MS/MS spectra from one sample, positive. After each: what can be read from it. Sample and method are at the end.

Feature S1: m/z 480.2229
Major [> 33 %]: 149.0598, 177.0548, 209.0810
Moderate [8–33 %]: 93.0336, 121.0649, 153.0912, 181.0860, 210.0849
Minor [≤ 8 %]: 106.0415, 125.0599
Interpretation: C24H34NO9+; most likely C24H30O9 as [M+NH4]+. No structure assigned. Eluted at 2.5 min.
Assigned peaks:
  93.0336 C6H5O+
  121.0649 C8H9O+
  125.0599 C7H9O2+
  149.0598 C9H9O2+
  153.0912 C9H13O2+
  177.0548 C10H9O3+
  181.0860 C10H13O3+
  209.0810 C11H13O4+

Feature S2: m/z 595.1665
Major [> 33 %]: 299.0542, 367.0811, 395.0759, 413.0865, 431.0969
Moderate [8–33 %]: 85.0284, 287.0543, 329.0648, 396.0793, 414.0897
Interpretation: Ion formula C27H31O15+; adduct and structure open. Eluted at 2.7 min.
Assigned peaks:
  85.0284 C4H5O2+
  287.0543 C15H11O6+
  299.0542 C16H11O6+
  329.0648 C17H13O7+
  367.0811 C20H15O7+
  413.0865 C21H17O9+ (C6H14O6 lost)
  431.0969 C21H19O10+ (C6H12O5 lost)

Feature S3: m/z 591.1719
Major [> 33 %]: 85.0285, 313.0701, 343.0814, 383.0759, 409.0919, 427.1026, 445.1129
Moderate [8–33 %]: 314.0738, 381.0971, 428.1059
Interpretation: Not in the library, but it fragments like Cassiaoccidentalin A (CC1OC(c2c(O)cc3oc(-c4ccc(O)cc4)cc(=O)c3c2O)C(OC2OC(C)C(O)C(O)C2O)C(=O)C1O) offset by +30.0106 = +CH2O. That gives C28H30O14 ([M+H]+). The formula is firmer than the structure. Eluted at 3.0 min.
Assigned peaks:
  85.0285 C4H5O2+
  313.0701 C17H13O6+
  343.0814 C18H15O7+
  381.0971 C21H17O7+
  383.0759 C20H15O8+
  409.0919 C22H17O8+ (C6H14O6 lost)
  427.1026 C22H19O9+ (C6H12O5 lost)
  445.1129 C22H21O10+ (C6H10O4 lost)

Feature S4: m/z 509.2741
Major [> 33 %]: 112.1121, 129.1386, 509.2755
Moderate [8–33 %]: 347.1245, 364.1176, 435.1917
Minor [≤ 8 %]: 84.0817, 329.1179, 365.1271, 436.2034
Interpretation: C28H37N4O5+; most likely C28H36N4O5 as [M+H]+. No structure assigned. Eluted at 2.2 min.
Assigned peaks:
  84.0817 C5H10N+
  112.1121 C7H14N+
  129.1386 C7H17N2+
  347.1245 C20H17N3O3+•
  364.1176 C21H18NO5+ (C7H19N3 lost)
  365.1271 C21H19NO5+•
  435.1917 C25H27N2O5+ (C3H10N2 lost)
  509.2755 C28H37N4O5+ precursor

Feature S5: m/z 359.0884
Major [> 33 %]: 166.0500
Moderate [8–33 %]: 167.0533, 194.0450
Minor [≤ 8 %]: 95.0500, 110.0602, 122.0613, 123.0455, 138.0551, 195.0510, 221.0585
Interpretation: No confident match or formula. Eluted at 3.6 min.

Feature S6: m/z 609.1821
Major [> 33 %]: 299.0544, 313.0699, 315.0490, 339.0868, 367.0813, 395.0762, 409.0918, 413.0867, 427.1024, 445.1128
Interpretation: C28H33O15+; most likely C28H32O15 as [M+H]+. No structure assigned. Eluted at 3.0 min.
Assigned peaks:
  299.0544 C16H11O6+
  313.0699 C17H13O6+
  315.0490 C16H11O7+
  339.0868 C19H15O6+
  367.0813 C20H15O7+
  413.0867 C21H17O9+ (C7H16O6 lost)
  427.1024 C22H19O9+ (C6H14O6 lost)
  445.1128 C22H21O10+ (C6H12O5 lost)

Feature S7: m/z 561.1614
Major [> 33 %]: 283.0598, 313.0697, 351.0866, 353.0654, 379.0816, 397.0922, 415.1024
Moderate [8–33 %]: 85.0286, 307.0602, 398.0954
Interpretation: [M+H]+ of C27H28O13: cassiaoccidentalin A, CC1OC(c2c(O)cc3oc(-c4ccc(O)cc4)cc(=O)c3c2O)C(OC2OC(C)C(O)C(O)C2O)C(=O)C1O, or an isomer much like it. Eluted at 3.0 min.
Chance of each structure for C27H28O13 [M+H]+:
  cassiaoccidentalin A, CC1OC(c2c(O)cc3oc(-c4ccc(O)cc4)cc(=O)c3c2O)C(OC2OC(C)C(O)C(O)C2O)C(=O)C1O: 0.17
  CC1OC(c2c(O)cc(O)c3c(=O)cc(-c4ccc(O)cc4)oc23)C(OC2OC(C)C(O)C(O)C2O)C(=O)C1O: 0.04
  not listed: 0.79
Assigned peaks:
  85.0286 C4H5O2+
  283.0598 C16H11O5+
  307.0602 C18H11O5+
  313.0697 C17H13O6+
  351.0866 C20H15O6+
  353.0654 C19H13O7+
  379.0816 C21H15O7+ (C6H14O6 lost)
  397.0922 C21H17O8+ (C6H12O5 lost)
  415.1024 C21H19O9+ (C6H10O4 lost)

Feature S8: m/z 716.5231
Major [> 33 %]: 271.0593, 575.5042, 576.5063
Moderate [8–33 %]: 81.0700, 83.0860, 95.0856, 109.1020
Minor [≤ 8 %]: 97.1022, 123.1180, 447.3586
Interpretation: Level 3: PE 34:2 | C39H74NO8P | [M+H]+. Sum composition; the individual chains are not resolved. Eluted at 3.5 min.
Assigned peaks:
  81.0700 C6H9+
  83.0860 C6H11+
  95.0856 C7H11+
  97.1022 C7H13+
  109.1020 C8H13+
  447.3586 C25H52O4P+
  575.5042 C37H67O4+ (C2H8NO4P lost)

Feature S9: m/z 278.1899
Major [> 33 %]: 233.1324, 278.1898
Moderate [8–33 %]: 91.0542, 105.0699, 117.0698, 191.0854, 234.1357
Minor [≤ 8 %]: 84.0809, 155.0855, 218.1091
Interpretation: [M+H]+ of Amitriptyline (C20H23N); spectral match. CN(C)CCC=C1c2ccccc2CCc2ccccc21. Eluted at 3.8 min.
Assigned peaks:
  84.0809 C5H10N+ (C15H14 lost)
  91.0542 C7H7+ benzyl/tropylium
  105.0699 C8H9+ (C12H15N lost)
  117.0698 C9H9+ (C11H15N lost)
  155.0855 C12H11+ (C8H13N lost)
  191.0854 C15H11+ (C5H13N lost)
  218.1091 C17H14+•
  233.1324 C18H17+ (C2H7N lost)
  278.1898 C20H24N+ precursor

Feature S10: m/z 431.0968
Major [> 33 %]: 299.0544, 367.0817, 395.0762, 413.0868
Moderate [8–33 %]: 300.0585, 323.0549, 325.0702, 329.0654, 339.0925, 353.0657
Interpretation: Ion formula C21H19O10+; adduct and structure open. Class: Flavonoids. Eluted at 2.9 min.
Assigned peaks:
  299.0544 C16H11O6+ (C5H8O4 lost)
  323.0549 C18H11O6+ (C3H8O4 lost)
  325.0702 C18H13O6+ (C3H6O4 lost)
  329.0654 C17H13O7+ (C4H6O3 lost)
  353.0657 C19H13O7+ (C2H6O3 lost)
  367.0817 C20H15O7+ (CH2O2 + H2O lost)
  395.0762 C21H15O8+ (2 H2O lost)
  413.0868 C21H17O9+ (H2O lost)

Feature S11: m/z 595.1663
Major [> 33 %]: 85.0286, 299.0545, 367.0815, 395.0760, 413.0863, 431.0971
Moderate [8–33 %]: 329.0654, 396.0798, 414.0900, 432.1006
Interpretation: Ion formula C27H31O15+; adduct and structure open. Eluted at 2.9 min.
Assigned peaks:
  85.0286 C4H5O2+
  299.0545 C16H11O6+
  329.0654 C17H13O7+
  367.0815 C20H15O7+
  413.0863 C21H17O9+ (C6H14O6 lost)
  431.0971 C21H19O10+ (C6H12O5 lost)

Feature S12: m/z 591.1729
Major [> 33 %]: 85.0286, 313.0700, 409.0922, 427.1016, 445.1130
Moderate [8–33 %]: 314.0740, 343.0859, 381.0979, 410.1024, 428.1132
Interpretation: C28H31O14+; most likely C28H30O14 as [M+H]+. No structure assigned. Class: Flavonoids. Eluted at 3.3 min.
Assigned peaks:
  85.0286 C4H5O2+
  313.0700 C17H13O6+
  343.0859 C11H19O12+
  381.0979 C21H17O7+
  409.0922 C22H17O8+ (C6H14O6 lost)
  427.1016 C22H19O9+ (C6H12O5 lost)
  445.1130 C22H21O10+ (C6H10O4 lost)

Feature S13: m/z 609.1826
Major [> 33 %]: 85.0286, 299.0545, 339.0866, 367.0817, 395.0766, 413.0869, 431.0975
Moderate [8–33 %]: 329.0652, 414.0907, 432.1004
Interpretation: C28H33O15+; most likely C28H32O15 as [M+H]+. No structure assigned. Eluted at 3.2 min.
Assigned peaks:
  85.0286 C4H5O2+
  299.0545 C16H11O6+
  329.0652 C17H13O7+
  339.0866 C19H15O6+
  367.0817 C20H15O7+
  413.0869 C21H17O9+ (C7H16O6 lost)
  431.0975 C21H19O10+ (C7H14O5 lost)

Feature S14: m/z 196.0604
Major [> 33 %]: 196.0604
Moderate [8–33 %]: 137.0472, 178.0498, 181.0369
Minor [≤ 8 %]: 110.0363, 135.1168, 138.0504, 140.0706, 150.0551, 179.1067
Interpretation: C9H10NO4+; most likely C9H9NO4 as [M+H]+. No structure assigned. Eluted at 2.5 min.
Chance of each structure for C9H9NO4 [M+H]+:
  5,6-dimethoxy-1H-2,1-benzoxazol-3-one, COc1cc2[nH]oc(=O)c2cc1OC: 0.08
  5,6-dimethoxy-3H-1,3-benzoxazol-2-one, COc1cc2[nH]c(=O)oc2cc1OC: 0.06
  2-Hydroxy-6,7-dimethoxybenzoxazole, COc1ccc2[nH]c(=O)oc2c1OC: 0.06
  not listed: 0.80
Assigned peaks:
  137.0472 C7H7NO2+•
  140.0706 C7H10NO2+ (C2O2 lost)
  150.0551 C8H8NO2+ (CH2O2 lost)
  178.0498 C9H8NO3+ (H2O lost)
  181.0369 C8H7NO4+•
  196.0604 C9H10NO4+ precursor

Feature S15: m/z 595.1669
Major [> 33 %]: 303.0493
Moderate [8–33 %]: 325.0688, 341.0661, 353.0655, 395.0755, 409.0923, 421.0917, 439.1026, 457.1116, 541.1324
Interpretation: Ion formula C27H31O15+; adduct and structure open. Class: Flavonoids. Eluted at 2.4 min.
Assigned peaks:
  303.0493 C15H11O7+
  325.0688 C18H13O6+
  341.0661 C18H13O7+
  353.0655 C19H13O7+
  457.1116 C23H21O10+ (C4H10O5 lost)
  541.1324 C27H25O12+ (3 H2O lost)

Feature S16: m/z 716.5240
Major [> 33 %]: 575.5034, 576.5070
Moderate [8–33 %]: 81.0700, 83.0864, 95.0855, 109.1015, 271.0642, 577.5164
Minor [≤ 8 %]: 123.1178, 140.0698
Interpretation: Level 3: PE 34:2 | C39H74NO8P | [M+H]+. Eluted at 3.7 min.
Assigned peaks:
  81.0700 C6H9+
  83.0864 C6H11+
  95.0855 C7H11+
  109.1015 C8H13+
  123.1178 C9H15+
  140.0698 C7H10NO2+
  575.5034 C37H67O4+ (C2H8NO4P lost)
  577.5164 C37H69O4+ (C2H6NO4P lost)

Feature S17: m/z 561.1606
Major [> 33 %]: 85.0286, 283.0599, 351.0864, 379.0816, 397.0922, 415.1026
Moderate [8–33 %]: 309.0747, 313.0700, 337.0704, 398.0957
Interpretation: [M+H]+ of C27H28O13: cassiaoccidentalin A, CC1OC(c2c(O)cc3oc(-c4ccc(O)cc4)cc(=O)c3c2O)C(OC2OC(C)C(O)C(O)C2O)C(=O)C1O, or an isomer much like it. Class: Flavonoids. Eluted at 3.1 min.
Chance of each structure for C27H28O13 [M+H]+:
  cassiaoccidentalin A, CC1OC(c2c(O)cc3oc(-c4ccc(O)cc4)cc(=O)c3c2O)C(OC2OC(C)C(O)C(O)C2O)C(=O)C1O: 0.17
  CC1OC(c2c(O)cc(O)c3c(=O)cc(-c4ccc(O)cc4)oc23)C(OC2OC(C)C(O)C(O)C2O)C(=O)C1O: 0.04
  not listed: 0.79
Assigned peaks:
  85.0286 C4H5O2+
  283.0599 C16H11O5+
  309.0747 C18H13O5+
  313.0700 C17H13O6+
  337.0704 C19H13O6+
  351.0864 C20H15O6+
  379.0816 C21H15O7+ (C6H14O6 lost)
  397.0922 C21H17O8+ (C6H12O5 lost)
  415.1026 C21H19O9+ (C6H10O4 lost)

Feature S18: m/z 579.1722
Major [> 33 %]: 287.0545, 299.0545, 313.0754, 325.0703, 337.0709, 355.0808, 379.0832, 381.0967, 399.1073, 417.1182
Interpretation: C27H31O14+; most likely C27H30O14 as [M+H]+. No structure assigned. Class: Flavonoids. Eluted at 2.5 min.
Assigned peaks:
  287.0545 C15H11O6+
  299.0545 C16H11O6+
  313.0754 C10H17O11+
  325.0703 C18H13O6+
  337.0709 C19H13O6+
  355.0808 C19H15O7+
  381.0967 C21H17O7+ (C6H14O7 lost)
  399.1073 C21H19O8+ (C6H12O6 lost)
  417.1182 C21H21O9+ (C6H10O5 lost)

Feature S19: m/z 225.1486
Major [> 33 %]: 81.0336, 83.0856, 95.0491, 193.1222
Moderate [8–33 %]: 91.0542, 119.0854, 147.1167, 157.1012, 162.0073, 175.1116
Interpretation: C13H21O3+; most likely C13H20O3 as [M+H]+. No structure assigned. Eluted at 3.8 min.
Chance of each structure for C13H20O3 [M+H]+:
  methyl 8-(furan-2-yl)octanoate, COC(=O)CCCCCCCc1ccco1: 0.35
  not listed: 0.65
Assigned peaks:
  81.0336 C5H5O+ (C8H16O2 lost)
  83.0856 C6H11+ (C7H10O3 lost)
  91.0542 C7H7+ (C6H14O3 lost)
  95.0491 C6H7O+ (C7H14O2 lost)
  119.0854 C9H11+ (C4H10O3 lost)
  147.1167 C11H15+ (C2H6O3 lost)
  157.1012 C12H13+ (CH8O3 lost)
  175.1116 C12H15O+ (CH6O2 lost)
  193.1222 C12H17O2+ (CH4O lost)

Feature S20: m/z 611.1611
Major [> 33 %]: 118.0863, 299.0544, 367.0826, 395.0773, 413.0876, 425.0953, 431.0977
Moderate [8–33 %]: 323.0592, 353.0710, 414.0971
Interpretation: Ion formula C27H31O16+; adduct and structure open. Eluted at 2.3 min.
Assigned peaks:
  299.0544 C16H11O6+
  323.0592 C11H15O11+
  353.0710 C12H17O12+
  367.0826 C20H15O7+
  413.0876 C21H17O9+ (C6H14O7 lost)
  414.0971 C21H18O9+•
  425.0953 C15H21O14+ (C12H10O2 lost)
  431.0977 C21H19O10+ (C6H12O6 lost)

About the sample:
Source: Zea mays with Bacillus subtilis
MS platform: Q-Exactive
Preparation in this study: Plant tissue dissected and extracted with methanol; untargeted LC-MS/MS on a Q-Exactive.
Treatment: Bacillus subtilis inoculation
Extract: methanol
Material: corn plant tissue
Title: Corn-Bacillus Interaction V
